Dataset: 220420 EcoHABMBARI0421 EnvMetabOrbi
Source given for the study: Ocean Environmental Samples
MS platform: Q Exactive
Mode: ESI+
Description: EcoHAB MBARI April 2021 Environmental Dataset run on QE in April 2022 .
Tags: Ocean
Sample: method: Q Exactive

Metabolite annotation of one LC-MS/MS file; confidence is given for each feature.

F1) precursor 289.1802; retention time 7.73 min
85.0650 38 C5H9O+
95.0493 8 C6H7O+ (loss of C12H18O2)
109.0650 36 C7H9O+ (loss of C11H16O2)
109.1013 15 C8H13+ (loss of C10H12O3)
111.0807 10 C7H11O+ (loss of C11H14O2)
119.0858 6 C9H11+ (loss of C9H14O3)
137.0963 8 C9H13O+ (loss of C9H12O2)
145.1012 7 C11H13+ (loss of C7H12O3)
147.0807 14 C10H11O+ (loss of C8H14O2)
151.0757 61 C9H11O2+ (loss of C9H14O)
161.0965 10 C11H13O+ (loss of C7H12O2)
173.0967 6 C12H13O+ (loss of C6H12O2)
175.0757 8 C11H11O2+ (loss of C7H14O)
187.1123 9 C13H15O+ (loss of C5H10O2)
203.1432 9 C14H19O+ (loss of C4H6O2)
205.1225 9 C13H17O2+ (loss of C5H8O)
213.1278 15 C15H17O+ (loss of C3H8O2)
215.1068 6 C14H15O2+ (loss of C4H10O)
229.1588 9 C16H21O+ (loss of C2H4O2)
231.1383 12 C15H19O2+ (loss of C3H6O)
271.1693 18 C18H23O2+ (loss of H2O)
289.1800 100 precursor
Annotation: Ion formula C18H25O3+; adduct and structure open.

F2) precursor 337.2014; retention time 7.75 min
97.0286 26 C5H5O2+
123.0805 3
129.0547 4 C6H9O3+
133.1013 2
151.0756 33 C9H11O2+ (loss of C10H18O3)
161.0963 3
175.1119 4 C12H15O+ (loss of C7H14O4)
179.0706 3
189.1276 10 C13H17O+ (loss of C6H12O4)
207.1382 16 C13H19O2+ (loss of C6H10O3)
217.1227 4 C14H17O2+ (loss of C5H12O3)
235.1332 90 C14H19O3+ (loss of C5H10O2)
249.1124 2
287.1640 3
305.1751 8 C18H25O4+ (loss of CH4O)
319.1905 3
337.2015 100 precursor
Annotation: Likely formula C19H28O5 ([M+H]+, ion C19H29O5+).

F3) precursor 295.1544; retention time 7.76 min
91.0543 18 C7H7+
129.0700 24 C10H9+ (loss of C6H14O5)
141.0699 33 C11H9+ (loss of C5H14O5)
143.0858 67 C11H11+ (loss of C5H12O5)
145.1015 20 C11H13+ (loss of C5H10O5)
157.1015 46 C12H13+ (loss of C4H10O5)
161.0967 25 C11H13O+ (loss of C5H10O4)
167.0857 18 C13H11+ (loss of C3H12O5)
169.1014 60 C13H13+ (loss of C3H10O5)
175.1121 27 C12H15O+ (loss of C4H8O4)
185.0965 100 C13H13O+ (loss of C3H10O4)
187.1121 22 C13H15O+ (loss of C3H8O4)
189.0913 30 C12H13O2+ (loss of C4H10O3)
195.0810 23 C14H11O+ (loss of C2H12O4)
203.1069 60 C13H15O2+ (loss of C3H8O3)
213.0912 42 C14H13O2+ (loss of C2H10O3)
217.1230 38 C14H17O2+ (loss of C2H6O3)
231.1021 47 C14H15O3+ (loss of C2H8O2)
235.1332 62 C14H19O3+ (loss of C2H4O2)
245.1178 39 C15H17O3+ (loss of CH6O2)
263.1284 45 C15H19O4+ (loss of CH4O)
295.1537 27 precursor
Annotation: Likely formula C16H22O5 ([M+H]+, ion C16H23O5+).

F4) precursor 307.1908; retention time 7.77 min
95.0857 22 C7H11+
99.0442 30 C5H7O2+
109.0650 32 C7H9O+ (loss of C11H18O3)
109.1014 38 C8H13+ (loss of C10H14O4)
135.0805 8 C9H11O+ (loss of C9H16O3)
137.0962 8 C9H13O+ (loss of C9H14O3)
151.0757 28 C9H11O2+ (loss of C9H16O2)
153.0912 11 C9H13O2+ (loss of C9H14O2)
155.0706 12 C8H11O3+ (loss of C10H16O)
159.1172 8 C12H15+ (loss of C6H12O4)
173.0965 8 C12H13O+ (loss of C6H14O3)
189.1274 13 C13H17O+ (loss of C5H10O3)
195.1016 7 C11H15O3+ (loss of C7H12O)
215.1071 8
231.1384 16 C15H19O2+ (loss of C3H8O2)
233.1175 11 C14H17O3+ (loss of C4H10O)
249.1493 17 C15H21O3+ (loss of C3H6O)
251.1284 7 C14H19O4+ (loss of C4H8)
271.1693 12 C18H23O2+ (loss of 2 H2O)
275.0913 8
289.1799 47 C18H25O3+ (loss of H2O)
307.1902 100 precursor
Annotation: Ion formula C18H27O4+; adduct and structure open.

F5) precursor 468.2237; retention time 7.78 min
93.0702 26 C7H9+
95.0856 24 C7H11+
105.0701 28 C8H9+
107.0856 23 C8H11+
111.0440 34 C6H7O2+
133.0649 27 C9H9O+
147.0805 30 C10H11O+
163.0758 29 C10H11O2+
177.0911 34 C11H13O2+
195.1013 30 C11H15O3+
203.0705 63 C12H11O3+
207.0658 30 C11H11O4+
273.1128 45 C16H17O4+ (loss of C7H17NO5)
337.1445 34 C21H21O4+ (loss of C2H13NO5)
355.1538 27 C21H23O5+ (loss of C2H11NO4)
365.1398 41 C22H21O5+ (loss of CH13NO4)
383.1490 100 C22H23O6+ (loss of CH11NO3)
401.1572 85
415.1738 29
419.1671 79
433.1822 26
433.2245 32
Annotation: Likely formula C23H30O9 ([M+NH4]+, ion C23H34NO9+).

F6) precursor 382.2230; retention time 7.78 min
93.0700 28 C7H9+
111.0806 22 C7H11O+
159.1172 21 C12H15+
193.0050 21
205.0851 22
259.1330 26
287.1279 29 C17H19O4+ (loss of C3H13NO2)
287.1646 34 C18H23O3+ (loss of C2H9NO3)
301.1804 45 C19H25O3+ (loss of CH7NO3)
305.1387 35 C17H21O5+ (loss of C3H11NO)
305.1759 22 C18H25O4+ (loss of C2H7NO2)
307.1548 41 C17H23O5+ (loss of C3H9NO)
315.1591 20 C19H23O4+ (loss of CH9NO2)
319.1544 46 C18H23O5+ (loss of C2H9NO)
319.1911 49 C19H27O4+ (loss of CH5NO2)
329.1754 45 C20H25O4+ (loss of 2 H2O + NH3)
333.1337 21
333.1695 29 C19H25O5+ (loss of CH7NO)
347.1482 35
347.1860 100 C20H27O5+ (loss of H2O + NH3)
365.1581 41
365.1967 64 C20H29O6+ (loss of NH3)
Annotation: Likely formula C20H28O6 ([M+NH4]+, ion C20H32NO6+).

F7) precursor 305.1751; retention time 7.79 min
105.0697 12 C8H9+
107.0857 14 C8H11+ (loss of C10H14O4)
109.0649 15 C7H9O+ (loss of C11H16O3)
119.0853 12 C9H11+ (loss of C9H14O4)
121.1013 15 C9H13+ (loss of C9H12O4)
135.0803 11 C9H11O+ (loss of C9H14O3)
151.0757 19 C9H11O2+ (loss of C9H14O2)
157.1017 13 C12H13+ (loss of C6H12O4)
159.0807 12 C11H11O+ (loss of C7H14O3)
159.1171 13 C12H15+ (loss of C6H10O4)
161.0961 11 C11H13O+ (loss of C7H12O3)
163.0754 14 C10H11O2+ (loss of C8H14O2)
171.1168 14 C13H15+ (loss of C5H10O4)
199.1117 14 C14H15O+ (loss of C4H10O3)
227.1430 14 C16H19O+ (loss of C2H6O3)
245.0921 20
245.1540 20 C16H21O2+ (loss of C2H4O2)
259.1701 19 C17H23O2+ (loss of CH2O2)
269.1542 12 C18H21O2+ (loss of 2 H2O)
287.1283 23
287.1644 35 C18H23O3+ (loss of H2O)
305.1749 100 precursor
Annotation: Ion formula C18H25O4+; adduct and structure open.

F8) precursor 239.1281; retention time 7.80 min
105.0699 10 C8H9+ (loss of C5H10O4)
107.0856 10 C8H11+ (loss of C5H8O4)
109.0651 8 C7H9O+ (loss of C6H10O3)
109.1015 6 C8H13+ (loss of C5H6O4)
119.0856 15 C9H11+ (loss of C4H8O4)
123.0808 8 C8H11O+ (loss of C5H8O3)
123.1169 5 C9H15+ (loss of C4H4O4)
133.1013 22 C10H13+ (loss of C3H6O4)
137.0964 14 C9H13O+ (loss of C4H6O3)
139.1121 6 C9H15O+ (loss of C4H4O3)
147.0805 9 C10H11O+ (loss of C3H8O3)
151.1119 19 C10H15O+ (loss of C3H4O3)
161.0964 20 C11H13O+ (loss of C2H6O3)
163.1118 15 C11H15O+ (loss of C2H4O3)
165.0913 54 C10H13O2+ (loss of C3H6O2)
179.1068 32 C11H15O2+ (loss of C2H4O2)
180.1146 24 C11H16O2+•
189.0912 12 C12H13O2+ (loss of CH6O2)
193.1225 47 C12H17O2+ (loss of CH2O2)
207.1019 100 C12H15O3+ (loss of CH4O)
221.1536 7
239.1279 86 precursor
Annotation: Likely formula C13H18O4 ([M+H]+, ion C13H19O4+).

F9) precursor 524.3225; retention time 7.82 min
81.0701 2
86.0965 4
93.0700 3
95.0494 2
104.1072 100 C5H14NO+
105.0701 2
107.0857 3
109.0650 2
119.0856 2
121.0645 2
125.0599 2
132.1021 30 C6H14NO2+
135.0804 3
145.1015 2
161.0963 2
173.0962 2
178.1074 5 C7H16NO4+
489.2174 3
506.3112 21 C28H44NO7+ (loss of H2O)
524.3228 56 precursor
Annotation: Best ion formula, uncertain: C28H46NO8+.

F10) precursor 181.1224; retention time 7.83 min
79.0545 2 C6H7+ (loss of C5H10O2)
81.0701 2 C6H9+ (loss of C5H8O2)
83.0493 4 C5H7O+ (loss of C6H10O)
83.0859 4 C6H11+ (loss of C5H6O2)
91.0544 2 C7H7+ (loss of C4H10O2)
93.0701 7 C7H9+ (loss of C4H8O2)
95.0857 6 C7H11+ (loss of C4H6O2)
97.0650 3 C6H9O+ (loss of C5H8O)
107.0494 3 C7H7O+ (loss of C4H10O)
107.0857 11 C8H11+ (loss of C3H6O2)
109.0648 2 C7H9O+ (loss of C4H8O)
121.0649 13 C8H9O+ (loss of C3H8O)
121.1013 10 C9H13+ (loss of C2H4O2)
123.0806 4 C8H11O+ (loss of C3H6O)
125.0599 16 C7H9O2+ (loss of C4H8)
135.1169 20 C10H15+ (loss of CH2O2)
139.0754 5 C8H11O2+ (loss of C3H6)
145.1012 7 C11H13+ (loss of 2 H2O)
149.0600 3
149.0963 8 C10H13O+ (loss of CH4O)
163.1120 22 C11H15O+ (loss of H2O)
181.1225 100 precursor
Annotation: Ion formula C11H17O2+; adduct and structure open. Likely class: Benzofurans.

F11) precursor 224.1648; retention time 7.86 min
83.0857 2
84.0891 2
93.0700 2
107.0857 5 C8H11+ (loss of C5H11NO2)
108.0890 6
125.0963 5 C8H13O+ (loss of C5H9NO)
126.0996 9
136.0761 2
150.0917 3 C9H12NO+ (loss of C4H10O)
152.1073 3 C9H14NO+ (loss of C4H8O)
163.0992 3
164.1071 21 C10H14NO+ (loss of C3H8O)
178.1230 4 C11H16NO+ (loss of C2H6O)
182.1260 6
206.1543 62 C13H20NO+ (loss of H2O)
224.1649 100 precursor
Annotation: Ion formula C13H22NO2+; adduct and structure open.

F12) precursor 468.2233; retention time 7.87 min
111.0441 24 C6H7O2+
129.0550 19 C6H9O3+
135.0807 17 C9H11O+
147.0807 24 C10H11O+
159.0809 16 C11H11O+
161.0602 17 C10H9O2+
163.0754 27 C10H11O2+
177.0914 19 C11H13O2+
189.0550 17 C11H9O3+
195.1018 21 C11H15O3+
203.0705 72 C12H11O3+
207.0656 36 C11H11O4+
273.1126 35 C16H17O4+ (loss of C7H17NO5)
319.1339 22 C21H19O3+ (loss of C2H15NO6)
337.1443 49 C21H21O4+ (loss of C2H13NO5)
347.1277 25
355.1546 35 C21H23O5+ (loss of C2H11NO4)
365.1388 40 C22H21O5+ (loss of CH13NO4)
383.1493 100 C22H23O6+ (loss of CH11NO3)
401.1595 86 C22H25O7+ (loss of CH9NO2)
415.1721 27
419.1700 79 C22H27O8+ (loss of CH7NO)
Annotation: Likely formula C23H30O9 ([M+NH4]+, ion C23H34NO9+).

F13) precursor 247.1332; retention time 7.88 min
83.0494 36 C5H7O+ (loss of C10H12O2)
93.0337 51 C6H5O+ (loss of C9H14O2)
93.0701 23 C7H9+ (loss of C8H10O3)
95.0493 33 C6H7O+ (loss of C9H12O2)
107.0493 40 C7H7O+ (loss of C8H12O2)
107.0856 16 C8H11+ (loss of C7H8O3)
111.0443 100 C6H7O2+ (loss of C9H12O)
121.0289 16 C7H5O2+ (loss of C8H14O)
124.0872 93
131.0858 15 C10H11+ (loss of C5H8O3)
135.0806 30 C9H11O+ (loss of C6H8O2)
139.0391 42 C7H7O3+ (loss of C8H12)
145.0651 22 C10H9O+ (loss of C5H10O2)
155.0863 14 C12H11+ (loss of C3H8O3)
159.0807 15 C11H11O+ (loss of C4H8O2)
163.0758 26 C10H11O2+ (loss of C5H8O)
183.1169 21 C14H15+ (loss of CH2O2 + H2O)
187.0762 16 C12H11O2+ (loss of C3H8O)
187.1120 34 C13H15O+ (loss of C2H4O2)
201.1277 32 C14H17O+ (loss of CH2O2)
229.1227 44 C15H17O2+ (loss of H2O)
247.1330 60 precursor
Annotation: Ion formula C15H19O3+; adduct and structure open.

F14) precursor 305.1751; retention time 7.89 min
121.0649 9 C8H9O+ (loss of C10H16O3)
123.0804 10 C8H11O+ (loss of C10H14O3)
135.0807 11 C9H11O+ (loss of C9H14O3)
149.0600 16 C9H9O2+ (loss of C9H16O2)
151.0756 36 C9H11O2+ (loss of C9H14O2)
161.0962 11 C11H13O+ (loss of C7H12O3)
163.0757 20 C10H11O2+ (loss of C8H14O2)
167.0857 10 C13H11+ (loss of C5H14O4)
175.0758 18 C11H11O2+ (loss of C7H14O2)
189.0913 10 C12H13O2+ (loss of C6H12O2)
189.1282 11 C13H17O+ (loss of C5H8O3)
203.1068 10 C13H15O2+ (loss of C5H10O2)
205.1227 21 C13H17O2+ (loss of C5H8O2)
207.1382 11 C13H19O2+ (loss of C5H6O2)
213.0913 13
221.1181 9 C13H17O3+ (loss of C5H8O)
231.1021 14 C14H15O3+ (loss of C4H10O)
231.1382 22 C15H19O2+ (loss of C3H6O2)
247.1333 21 C15H19O3+ (loss of C3H6O)
259.1692 9 C17H23O2+ (loss of CH2O2)
287.1645 21 C18H23O3+ (loss of H2O)
305.1749 100 precursor
Annotation: Ion formula C18H25O4+; adduct and structure open.

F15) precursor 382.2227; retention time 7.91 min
81.0700 7 C6H9+
125.0597 9 C7H9O2+
133.1014 8 C10H13+
139.0755 7 C8H11O2+
147.1172 9 C11H15+
155.1069 7 C9H15O2+
195.1385 8 C12H19O2+ (loss of C8H13NO4)
217.1223 10 C14H17O2+ (loss of C6H15NO4)
255.1746 7 C18H23O+ (loss of C2H9NO5)
273.1851 19 C18H25O2+ (loss of C2H7NO4)
283.1698 9 C19H23O2+ (loss of CH9NO4)
287.1642 8 C18H23O3+ (loss of C2H9NO3)
291.1955 16 C18H27O3+ (loss of C2H5NO3)
301.1799 29 C19H25O3+ (loss of CH7NO3)
319.1546 7 C18H23O5+ (loss of C2H9NO)
319.1909 21 C19H27O4+ (loss of CH5NO2)
329.1752 12 C20H25O4+ (loss of 2 H2O + NH3)
333.1703 8 C19H25O5+ (loss of CH7NO)
347.1491 9
347.1859 100 C20H27O5+ (loss of H2O + NH3)
365.1581 8
365.1972 53 C20H29O6+ (loss of NH3)
Annotation: Likely formula C20H28O6 ([M+NH4]+, ion C20H32NO6+).

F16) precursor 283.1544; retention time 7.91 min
81.0702 4
83.0494 5 C5H7O+
83.0858 17 C6H11+
85.0286 21 C4H5O2+ (loss of C11H18O3)
95.0858 4
99.0443 5 C5H7O2+ (loss of C10H16O3)
107.0857 49 C8H11+ (loss of C7H12O5)
119.0858 3
121.1013 6 C9H13+ (loss of C6H10O5)
125.0963 100 C8H13O+ (loss of C7H10O4)
139.0756 14 C8H11O2+ (loss of C7H12O3)
139.1119 11 C9H15O+ (loss of C6H8O4)
141.0548 26 C7H9O3+ (loss of C8H14O2)
145.1013 14 C11H13+ (loss of C4H10O5)
149.0600 31 C9H9O2+ (loss of C6H14O3)
155.1068 7 C9H15O2+ (loss of C6H8O3)
163.1120 4 C11H15O+ (loss of C4H8O4)
165.0910 7 C10H13O2+ (loss of C5H10O3)
181.1226 45 C11H17O2+ (loss of C4H6O3)
187.1121 11 C13H15O+ (loss of C2H8O4)
205.1228 26 C13H17O2+ (loss of C2H6O3)
223.1332 83 C13H19O3+ (loss of C2H4O2)
Annotation: Ion formula C15H23O5+; adduct and structure open.

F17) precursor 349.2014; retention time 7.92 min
81.0702 22 C6H9+
93.0700 19 C7H9+
107.0858 31 C8H11+
109.0648 30 C7H9O+
121.1015 19 C9H13+
123.0807 18 C8H11O+
133.1013 19 C10H13+
135.0807 19 C9H11O+
151.0754 49 C9H11O2+ (loss of C11H18O3)
157.1015 18 C12H13+ (loss of C8H16O5)
159.1171 26 C12H15+ (loss of C8H14O5)
187.1120 19 C13H15O+ (loss of C7H14O4)
189.1277 19 C13H17O+ (loss of C7H12O4)
229.1225 23 C15H17O2+ (loss of C5H12O3)
257.1191 22
271.1335 19 C17H19O3+ (loss of C3H10O2)
285.1857 21 C19H25O2+ (loss of CH2O2 + H2O)
289.1442 19 C17H21O4+ (loss of C3H8O)
313.1802 30 C20H25O3+ (loss of 2 H2O)
317.1393 19
331.1911 61 C20H27O4+ (loss of H2O)
349.2005 100 precursor
Annotation: Ion formula C20H29O5+; adduct and structure open.

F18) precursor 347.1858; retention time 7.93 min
93.0702 17 C7H9+
105.0698 16 C8H9+
107.0856 14 C8H11+
109.0652 22 C7H9O+
119.0858 15 C9H11+
123.0807 14 C8H11O+
131.0859 12 C10H11+
135.0806 13 C9H11O+
145.1015 15 C11H13+
171.1172 12 C13H15+ (loss of C7H12O5)
183.1175 11 C14H15+ (loss of C6H12O5)
193.0864 19 C11H13O3+ (loss of C9H14O2)
199.1122 15 C14H15O+ (loss of C6H12O4)
241.1588 12 C17H21O+ (loss of C3H6O4)
269.1543 14 C18H21O2+ (loss of C2H6O3)
283.1689 20 C19H23O2+ (loss of CH2O2 + H2O)
287.1651 16 C18H23O3+ (loss of C2H4O2)
291.1234 16 C16H19O5+ (loss of C4H8)
301.1806 18 C19H25O3+ (loss of CH2O2)
311.1642 16 C20H23O3+ (loss of 2 H2O)
329.1750 36 C20H25O4+ (loss of H2O)
347.1854 100 precursor
Annotation: Ion formula C20H27O5+; adduct and structure open.

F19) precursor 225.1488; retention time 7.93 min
81.0702 35 C6H9+ (loss of C7H12O3)
85.0287 75 C4H5O2+ (loss of C9H16O)
93.0700 30 C7H9+ (loss of C6H12O3)
95.0857 44 C7H11+ (loss of C6H10O3)
107.0857 85 C8H11+ (loss of C5H10O3)
109.0650 40 C7H9O+ (loss of C6H12O2)
109.1014 28 C8H13+ (loss of C5H8O3)
111.0806 29 C7H11O+ (loss of C6H10O2)
121.1013 100 C9H13+ (loss of C4H8O3)
123.1169 63 C9H15+ (loss of C4H6O3)
125.0963 48 C8H13O+ (loss of C5H8O2)
133.1013 34 C10H13+ (loss of C3H8O3)
139.1119 53 C9H15O+ (loss of C4H6O2)
147.1172 31 C11H15+ (loss of C2H6O3)
149.0964 43 C10H13O+ (loss of C3H8O2)
165.0915 28 C10H13O2+ (loss of C3H8O)
165.1279 26 C11H17O+ (loss of C2H4O2)
167.1069 53 C10H15O2+ (loss of C3H6O)
189.1642 27
193.1227 32 C12H17O2+ (loss of CH4O)
207.1744 43
225.1495 41 precursor
Annotation: Ion formula C13H21O3+; adduct and structure open.

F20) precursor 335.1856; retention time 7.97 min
95.0855 24 C7H11+
97.0650 22 C6H9O+
107.0858 34 C8H11+
109.0648 27 C7H9O+
109.1012 35 C8H13+
119.0857 31 C9H11+
123.0804 23 C8H11O+
133.1010 24 C10H13+
135.0805 22 C9H11O+
145.1015 27 C11H13+ (loss of C8H14O5)
157.1011 27 C12H13+ (loss of C7H14O5)
159.1169 25 C12H15+ (loss of C7H12O5)
171.1163 27 C13H15+ (loss of C6H12O5)
173.0966 23 C12H13O+ (loss of C7H14O4)
187.1113 27 C13H15O+ (loss of C6H12O4)
197.1329 28 C15H17+ (loss of C4H10O5)
243.1390 30 C16H19O2+ (loss of C3H8O3)
257.1535 28 C17H21O2+ (loss of C2H6O3)
275.1644 28 C17H23O3+ (loss of C2H4O2)
303.1605 31 C18H23O4+ (loss of CH4O)
317.1752 62 C19H25O4+ (loss of H2O)
335.1849 100 precursor
Annotation: Ion formula C19H27O5+; adduct and structure open.

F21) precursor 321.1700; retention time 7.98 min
95.0857 29 C7H11+
107.0859 26 C8H11+
109.0651 22 C7H9O+
109.1014 23 C8H13+
123.0805 21 C8H11O+ (loss of C10H14O4)
145.1014 21 C11H13+ (loss of C7H12O5)
151.0757 21 C9H11O2+ (loss of C9H14O3)
153.0547 21 C8H9O3+ (loss of C10H16O2)
155.1064 33 C9H15O2+ (loss of C9H10O3)
157.1015 20 C12H13+ (loss of C6H12O5)
159.1177 24 C12H15+ (loss of C6H10O5)
173.0964 23 C12H13O+ (loss of C6H12O4)
175.1119 21 C12H15O+ (loss of C6H10O4)
243.1002 26
243.1378 32 C16H19O2+ (loss of C2H6O3)
257.1530 23
261.1491 35 C16H21O3+ (loss of C2H4O2)
275.1641 35 C17H23O3+ (loss of CH2O2)
285.1488 29 C18H21O3+ (loss of 2 H2O)
289.1445 21 C17H21O4+ (loss of CH4O)
303.1597 55 C18H23O4+ (loss of H2O)
321.1689 100 precursor
Annotation: Likely formula C18H24O5 ([M+H]+, ion C18H25O5+).

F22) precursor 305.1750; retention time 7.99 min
91.0544 12 C7H7+
93.0700 13 C7H9+
107.0857 16 C8H11+ (loss of C10H14O4)
109.0650 24 C7H9O+ (loss of C11H16O3)
119.0858 14 C9H11+ (loss of C9H14O4)
131.0858 14 C10H11+ (loss of C8H14O4)
145.1012 14 C11H13+ (loss of C7H12O4)
151.0757 16 C9H11O2+ (loss of C9H14O2)
157.1009 13 C12H13+ (loss of C6H12O4)
159.1170 16 C12H15+ (loss of C6H10O4)
161.0965 12 C11H13O+ (loss of C7H12O3)
171.1166 17 C13H15+ (loss of C5H10O4)
203.1071 14 C13H15O2+ (loss of C5H10O2)
205.1223 16 C13H17O2+ (loss of C5H8O2)
227.1435 12 C16H19O+ (loss of C2H6O3)
231.1023 14 C14H15O3+ (loss of C4H10O)
245.1175 13 C15H17O3+ (loss of C3H8O)
245.1542 19 C16H21O2+ (loss of C2H4O2)
247.1333 54 C15H19O3+ (loss of C3H6O)
259.1693 17 C17H23O2+ (loss of CH2O2)
287.1643 43 C18H23O3+ (loss of H2O)
305.1749 100 precursor
Annotation: Ion formula C18H25O4+; adduct and structure open.

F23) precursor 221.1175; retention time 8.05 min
83.0494 4
85.0286 13 C4H5O2+ (loss of C9H12O)
97.0649 17 C6H9O+ (loss of C7H8O2)
105.0700 2
107.0856 3
109.0651 3
121.0651 4 C8H9O+ (loss of C5H8O2)
133.1013 5 C10H13+ (loss of C3H4O3)
135.0442 3
135.0803 2
137.0966 4
143.0858 2
151.1119 7 C10H15O+ (loss of C3H2O2)
161.0963 21 C11H13O+ (loss of C2H4O2)
163.0757 2
163.1123 2
175.1121 3
179.1069 100 C11H15O2+ (loss of C2H2O)
203.1072 3
203.1438 2
221.1175 57 precursor
Annotation: Ion formula C13H17O3+; adduct and structure open.

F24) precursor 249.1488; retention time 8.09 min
93.0700 15 C7H9+ (loss of C8H12O3)
95.0492 19 C6H7O+ (loss of C9H14O2)
105.0700 15 C8H9+ (loss of C7H12O3)
107.0492 21 C7H7O+ (loss of C8H14O2)
107.0855 12 C8H11+ (loss of C7H10O3)
111.0442 11 C6H7O2+ (loss of C9H14O)
119.0856 18 C9H11+ (loss of C6H10O3)
133.0650 16 C9H9O+ (loss of C6H12O2)
133.1013 25 C10H13+ (loss of C5H8O3)
143.0856 12 C11H11+ (loss of C4H10O3)
145.1014 12 C11H13+ (loss of C4H8O3)
147.0806 14 C10H11O+ (loss of C5H10O2)
151.0756 34 C9H11O2+ (loss of C6H10O)
151.1119 25 C10H15O+ (loss of C5H6O2)
171.1170 16 C13H15+ (loss of C2H6O3)
185.1327 19 C14H17+ (loss of CH2O2 + H2O)
189.1274 15 C13H17O+ (loss of C2H4O2)
203.1434 36 C14H19O+ (loss of CH2O2)
213.1274 16 C15H17O+ (loss of 2 H2O)
221.1539 100 C14H21O2+ (loss of CO)
231.1381 35 C15H19O2+ (loss of H2O)
249.1483 49 precursor
Annotation: Ion formula C15H21O3+; adduct and structure open.

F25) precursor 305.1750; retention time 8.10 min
109.0651 11 C7H9O+ (loss of C11H16O3)
109.1011 7 C8H13+ (loss of C10H12O4)
125.0598 8 C7H9O2+ (loss of C11H16O2)
147.0804 7 C10H11O+ (loss of C8H14O3)
151.0754 9 C9H11O2+ (loss of C9H14O2)
157.1013 7 C12H13+ (loss of C6H12O4)
159.1167 7 C12H15+ (loss of C6H10O4)
161.0963 11 C11H13O+ (loss of C7H12O3)
185.0961 7 C13H13O+ (loss of C5H12O3)
187.1118 7 C13H15O+ (loss of C5H10O3)
189.0913 10 C12H13O2+ (loss of C6H12O2)
201.0916 6 C13H13O2+ (loss of C5H12O2)
203.1067 19 C13H15O2+ (loss of C5H10O2)
221.1180 8 C13H17O3+ (loss of C5H8O)
227.1431 11 C16H19O+ (loss of C2H6O3)
231.1019 12 C14H15O3+ (loss of C4H10O)
245.1163 7
245.1537 18 C16H21O2+ (loss of C2H4O2)
259.1691 6 C17H23O2+ (loss of CH2O2)
269.1539 10 C18H21O2+ (loss of 2 H2O)
287.1643 22 C18H23O3+ (loss of H2O)
305.1743 100 precursor
Annotation: Ion formula C18H25O4+; adduct and structure open.
